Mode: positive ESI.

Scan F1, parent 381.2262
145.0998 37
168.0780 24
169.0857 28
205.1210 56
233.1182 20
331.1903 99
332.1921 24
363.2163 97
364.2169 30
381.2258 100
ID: C21H33O6+; most likely C21H32O6 as [M+H]+. No structure assigned. Confidence 0.91. tR 176 s.
Peaks:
  168.0780 = C9H12O3+•
  169.0857 = C9H13O3+
  205.1210 = C13H17O2+
  233.1182 = C14H17O3+
  331.1903 = C20H27O4+ (CH6O2 lost)
  363.2163 = C21H31O5+ (H2O lost)
  381.2258 = precursor

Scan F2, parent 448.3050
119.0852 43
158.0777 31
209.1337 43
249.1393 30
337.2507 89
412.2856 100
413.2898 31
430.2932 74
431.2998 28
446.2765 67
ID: Composition C26H42NO5+; not identified further. Class: Steroids and steroid derivatives. Confidence 0.99. tR 182 s.
Peaks:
  119.0852 = C9H11+
  209.1337 = C16H17+
  337.2507 = C24H33O+
  412.2856 = C26H38NO3+ (2 H2O lost)
  430.2932 = C26H40NO4+ (H2O lost)
  431.2998 = C26H41NO4+•
Possible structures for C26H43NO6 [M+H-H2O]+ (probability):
  glycocholic acid, CC(CCC(=O)NCC(=O)O)C1CCC2C3C(O)CC4CC(O)CCC4(C)C3CC(O)C12C, p=0.30
  CC(CCC(=O)NCC(=O)O)C1CCC2C3(O)CCC4CC(O)CCC4(C)C3CC(O)C12C, p=0.03
  not listed, p=0.67

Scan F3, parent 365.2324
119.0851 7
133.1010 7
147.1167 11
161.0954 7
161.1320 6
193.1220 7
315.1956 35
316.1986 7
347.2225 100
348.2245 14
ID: Ion formula probably C21H33O5+. Confidence 0.85. tR 197 s.
Peaks:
  119.0851 = C9H11+
  133.1010 = C10H13+
  147.1167 = C11H15+
  161.0954 = C11H13O+
  193.1220 = C12H17O2+
  315.1956 = C20H27O3+ (CH6O2 lost)
  347.2225 = C21H31O4+ (H2O lost)

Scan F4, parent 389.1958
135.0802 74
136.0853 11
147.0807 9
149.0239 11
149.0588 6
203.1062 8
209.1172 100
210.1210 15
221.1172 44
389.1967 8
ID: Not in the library, but it fragments like Bisphenol A (2,3-dihydroxypropyl) glycidyl ether (CC(C)(c1ccc(OCC(O)CO)cc1)c1ccc(OCC2CO2)cc1) offset by +30.0106 = +CH2O. (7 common, 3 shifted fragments) Ion C22H29O6+, neutral C22H28O6. Treat the relationship as a lead only. tR 222 s.
Peaks:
  135.0802 = C9H11O+
  203.1062 = C13H15O2+
  209.1172 = C12H17O3+
  221.1172 = C13H17O3+
  389.1967 = precursor

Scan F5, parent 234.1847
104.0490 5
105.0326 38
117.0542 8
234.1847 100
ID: C15H24NO+; most likely C15H23NO as [M+H]+. No structure assigned. Class: Benzene and substituted derivatives. Confidence 0.91. tR 271 s.
Peaks:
  104.0490 = C7H6N+
  105.0326 = C7H5O+
  234.1847 = precursor
Possible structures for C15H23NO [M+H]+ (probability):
  N,N-dibutylbenzamide, CCCCN(CCCC)C(=O)c1ccccc1, p=0.28
  N-(6-methylheptyl)benzamide, CC(C)CCCCCNC(=O)c1ccccc1, p=0.06
  N-(5-methylheptyl)benzamide, CCC(C)CCCCNC(=O)c1ccccc1, p=0.06
  not listed, p=0.60

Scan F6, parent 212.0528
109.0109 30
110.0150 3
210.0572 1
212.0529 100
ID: Composition C13H10NS+; not identified further. Class: Benzothiazoles. Confidence 1.00. tR 292 s.
Peaks:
  109.0109 = C6H5S+
  212.0529 = precursor

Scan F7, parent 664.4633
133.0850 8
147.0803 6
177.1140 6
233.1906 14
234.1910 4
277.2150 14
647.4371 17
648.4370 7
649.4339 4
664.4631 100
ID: Composition C34H66NO11+; not identified further. Class: Benzene and substituted derivatives. Confidence 0.99. tR 322 s.
Peaks:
  133.0850 = C6H13O3+
  147.0803 = C10H11O+
  177.1140 = C11H15NO+•
  233.1906 = C16H25O+
  277.2150 = C18H29O2+
  647.4371 = C34H63O11+ (NH3 lost)
  664.4631 = precursor

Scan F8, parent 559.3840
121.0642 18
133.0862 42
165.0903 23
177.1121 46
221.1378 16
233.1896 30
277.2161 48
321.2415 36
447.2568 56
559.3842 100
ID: C30H55O9+; most likely C30H54O9 as [M+H]+. No structure assigned. Confidence 0.97. tR 325 s.
Peaks:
  121.0642 = C8H9O+
  133.0862 = C6H13O3+
  165.0903 = C10H13O2+
  177.1121 = C8H17O4+
  221.1378 = C10H21O5+
  233.1896 = C16H25O+
  277.2161 = C18H29O2+
  321.2415 = C20H33O3+
  447.2568 = C22H39O9+
  559.3842 = precursor
Possible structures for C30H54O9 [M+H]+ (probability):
  Anapoe-X-114, CC(C)(C)CC(C)(C)c1ccc(OCCOCCOCCOCCOCCOCCOCCOCCO)cc1, p=0.46
  not listed, p=0.54

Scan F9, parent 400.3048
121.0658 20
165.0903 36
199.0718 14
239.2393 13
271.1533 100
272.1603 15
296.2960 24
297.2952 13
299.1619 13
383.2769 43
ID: Composition C22H42NO5+; not identified further. Class: Benzene and substituted derivatives. Confidence 1.00. tR 341 s.
Peaks:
  121.0658 = C8H9O+
  165.0903 = C10H13O2+
  271.1533 = C14H23O5+
  296.2960 = C19H38NO+
  383.2769 = C22H39O5+ (NH3 lost)

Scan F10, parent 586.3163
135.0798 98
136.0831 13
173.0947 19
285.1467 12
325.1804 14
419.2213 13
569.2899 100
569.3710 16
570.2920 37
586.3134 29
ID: C36H44NO6+; most likely C36H40O6 as [M+NH4]+. No structure assigned. Confidence 0.94. tR 363 s.
Peaks:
  135.0798 = C9H11O+
  285.1467 = C18H21O3+
  325.1804 = C21H25O3+
  419.2213 = C27H31O4+
  569.2899 = C36H41O6+ (NH3 lost)
  586.3134 = precursor
Possible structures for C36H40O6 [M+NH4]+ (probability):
  CC(C)(c1ccc(O)cc1)c1ccc(OCC(O)COc2ccc(C(C)(C)c3ccc(OCC4CO4)cc3)cc2)cc1, p=0.34
  CC1(C)c2ccc(cc2)OCC(O)COc2ccc(cc2)C(C)(C)c2ccc(cc2)OCC(O)COc2ccc1cc2, p=0.24
  not listed, p=0.42

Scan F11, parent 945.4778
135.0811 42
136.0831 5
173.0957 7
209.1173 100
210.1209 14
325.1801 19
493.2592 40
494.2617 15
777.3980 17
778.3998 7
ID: C57H69O12+; most likely C57H68O12 as [M+H]+. No structure assigned. Confidence 0.94. tR 381 s.
Peaks:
  135.0811 = C9H11O+
  173.0957 = C12H13O+
  209.1173 = C12H17O3+
  325.1801 = C21H25O3+
  493.2592 = C30H37O6+
  777.3980 = C48H57O9+
Possible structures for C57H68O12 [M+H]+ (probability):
  CC(C)(c1ccc(OCC(O)CO)cc1)c1ccc(OCC(O)COc2ccc(C(C)(C)c3ccc(OCC(O)COc4ccc(C(C)(C)c5ccc(OCC(O)CO)cc5)cc4)cc3)cc2)cc1 (in silico), p=0.19
  CC(C)(c1ccc(O)cc1)c1ccc(OCC(O)COCC(O)COc2ccc(C(C)(C)c3ccc(OCC(O)COc4ccc(C(C)(C)c5ccc(OCC(O)CO)cc5)cc4)cc3)cc2)cc1 (in silico), p=0.03
  not listed, p=0.78

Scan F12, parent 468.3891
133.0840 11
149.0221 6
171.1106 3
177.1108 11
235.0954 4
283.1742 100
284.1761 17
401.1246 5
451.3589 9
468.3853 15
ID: C24H54NO7+; most likely C24H50O7 as [M+NH4]+. No structure assigned. Class: Organooxygen compounds. Confidence 0.93. tR 385 s.
Peaks:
  283.1742 = C12H27O7+
  468.3853 = precursor
Possible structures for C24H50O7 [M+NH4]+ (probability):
  Hexaethylene glycol monododecyl ether, CCCCCCCCCCCCOCCOCCOCCOCCOCCOCCO, p=0.45
  CCCCCCCCCCC(C)OCCOCCOCCOCCOCCOCCO (in silico), p=0.04
  CCCCCCCC(CCCC)OCCOCCOCCOCCOCCOCCO, p=0.03
  not listed, p=0.48

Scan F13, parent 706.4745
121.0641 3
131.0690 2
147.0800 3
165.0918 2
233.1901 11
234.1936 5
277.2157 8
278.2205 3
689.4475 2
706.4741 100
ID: C36H68NO12+; most likely C36H64O12 as [M+NH4]+. No structure assigned. Confidence 0.91. tR 390 s.
Peaks:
  121.0641 = C8H9O+
  147.0800 = C10H11O+
  165.0918 = C10H13O2+
  233.1901 = C16H25O+
  277.2157 = C18H29O2+
  689.4475 = C36H65O12+ (NH3 lost)
  706.4741 = precursor
Possible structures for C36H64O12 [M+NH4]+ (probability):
  CCCCCCCCc1ccc(OCCOCCOCCOCCOCCOCCOCCOCCOCCOCCOC(C)=O)cc1, p=0.20
  CC(=O)OCCOCCOCCOCCOCCOCCOCCOCCOCCOCCOc1ccc(C(C)(C)CC(C)(C)C)cc1 (in silico), p=0.13
  not listed, p=0.67

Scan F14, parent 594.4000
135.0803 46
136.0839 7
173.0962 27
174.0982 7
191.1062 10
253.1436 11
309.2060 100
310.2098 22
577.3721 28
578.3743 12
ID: C33H56NO8+; most likely C33H52O8 as [M+NH4]+. No structure assigned. Class: Benzene and substituted derivatives. Confidence 0.95. tR 390 s.
Peaks:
  135.0803 = C9H11O+
  173.0962 = C12H13O+
  191.1062 = C12H15O2+
  253.1436 = C14H21O4+
  309.2060 = C18H29O4+
  577.3721 = C33H53O8+ (NH3 lost)
Possible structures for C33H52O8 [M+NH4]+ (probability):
  CCCCOCCOCC(O)COc1ccc(C(C)(C)c2ccc(OCC(O)COCCOCCCC)cc2)cc1 (in silico), p=0.21
  not listed, p=0.79

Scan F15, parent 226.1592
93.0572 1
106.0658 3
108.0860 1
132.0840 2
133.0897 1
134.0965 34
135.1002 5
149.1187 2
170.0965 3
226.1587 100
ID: Composition C16H20N+; not identified further. Class: Benzene and substituted derivatives. Confidence 0.92. tR 401 s.
Peaks:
  106.0658 = C7H8N+
  134.0965 = C9H12N+ (C7H8 lost)
  170.0965 = C12H12N+ (C4H8 lost)
  226.1587 = precursor

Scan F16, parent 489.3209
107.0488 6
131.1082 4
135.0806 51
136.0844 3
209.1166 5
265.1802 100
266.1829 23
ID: Composition C29H45O6+; not identified further. Class: Benzene and substituted derivatives. Confidence 0.99. tR 408 s.
Peaks:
  107.0488 = C7H7O+
  135.0806 = C9H11O+
  209.1166 = C12H17O3+
  265.1802 = C16H25O3+

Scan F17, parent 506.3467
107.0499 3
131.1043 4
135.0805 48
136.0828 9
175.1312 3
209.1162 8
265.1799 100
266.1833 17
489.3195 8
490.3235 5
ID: C29H48NO6+; most likely C29H44O6 as [M+NH4]+. No structure assigned. Class: Benzene and substituted derivatives. Confidence 1.00. tR 409 s.
Peaks:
  135.0805 = C9H11O+
  209.1162 = C12H17O3+
  265.1799 = C16H25O3+
  489.3195 = C29H45O6+ (NH3 lost)
Possible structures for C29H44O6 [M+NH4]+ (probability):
  CCCCOCC(O)COc1ccc(C(C)(C)c2ccc(OCC(O)COCCCC)cc2)cc1, p=0.30
  CC(C)COCC(O)COc1ccc(C(C)(C)c2ccc(OCC(O)COCC(C)C)cc2)cc1 (in silico), p=0.07
  not listed, p=0.63

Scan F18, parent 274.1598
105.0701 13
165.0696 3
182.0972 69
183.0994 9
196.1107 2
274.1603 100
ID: C20H20N+; most likely C20H19N as [M+H]+. No structure assigned. Class: Benzene and substituted derivatives. Confidence 0.99. tR 413 s.
Peaks:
  105.0701 = C8H9+
  165.0696 = C13H9+
  182.0972 = C13H12N+ (C7H8 lost)
  274.1603 = precursor

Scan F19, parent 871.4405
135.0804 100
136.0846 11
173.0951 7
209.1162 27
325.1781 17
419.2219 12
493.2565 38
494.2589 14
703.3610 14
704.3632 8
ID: C54H63O10+; most likely C54H62O10 as [M+H]+. No structure assigned. Class: Benzene and substituted derivatives. Confidence 0.91. tR 417 s.
Peaks:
  135.0804 = C9H11O+
  173.0951 = C12H13O+
  209.1162 = C12H17O3+
  325.1781 = C21H25O3+
  419.2219 = C27H31O4+
  493.2565 = C30H37O6+
  703.3610 = C45H51O7+
Possible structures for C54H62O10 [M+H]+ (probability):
  CC(C)(c1ccc(O)cc1)c1ccc(OCC(O)COc2ccc(C(C)(C)c3ccc(OCC(O)COc4ccc(C(C)(C)c5ccc(OCC(O)CO)cc5)cc4)cc3)cc2)cc1 (in silico), p=0.19
  not listed, p=0.81

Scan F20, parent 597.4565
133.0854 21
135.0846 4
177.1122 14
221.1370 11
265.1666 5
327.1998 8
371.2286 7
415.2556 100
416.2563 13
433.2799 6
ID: C31H65O10+; most likely C31H64O10 as [M+H]+. No structure assigned. Class: Organooxygen compounds. Confidence 0.93. tR 419 s.
Peaks:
  133.0854 = C6H13O3+
  177.1122 = C8H17O4+
  221.1370 = C10H21O5+
  327.1998 = C14H31O8+
  371.2286 = C16H35O9+
  415.2556 = C18H39O10+
Possible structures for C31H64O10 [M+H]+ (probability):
  CCCCCCCCCCCC(C)OCCOCCOCCOCCOCCOCCOCCOCCOCCO (in silico), p=0.07
  CCCCCCCCCCCCCOCCOCCOCCOCCOCCOCCOCCOCCOCCO, p=0.06
  CCCCCCCC(CCCCC)OCCOCCOCCOCCOCCOCCOCCOCCOCCO, p=0.04
  not listed, p=0.83

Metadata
Organism: Cyanobacteria
Acquired on: maXis
Study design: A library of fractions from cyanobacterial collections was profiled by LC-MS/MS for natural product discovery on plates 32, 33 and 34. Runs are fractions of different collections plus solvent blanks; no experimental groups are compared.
Project: Cyanobacteria Plate 32 33 34
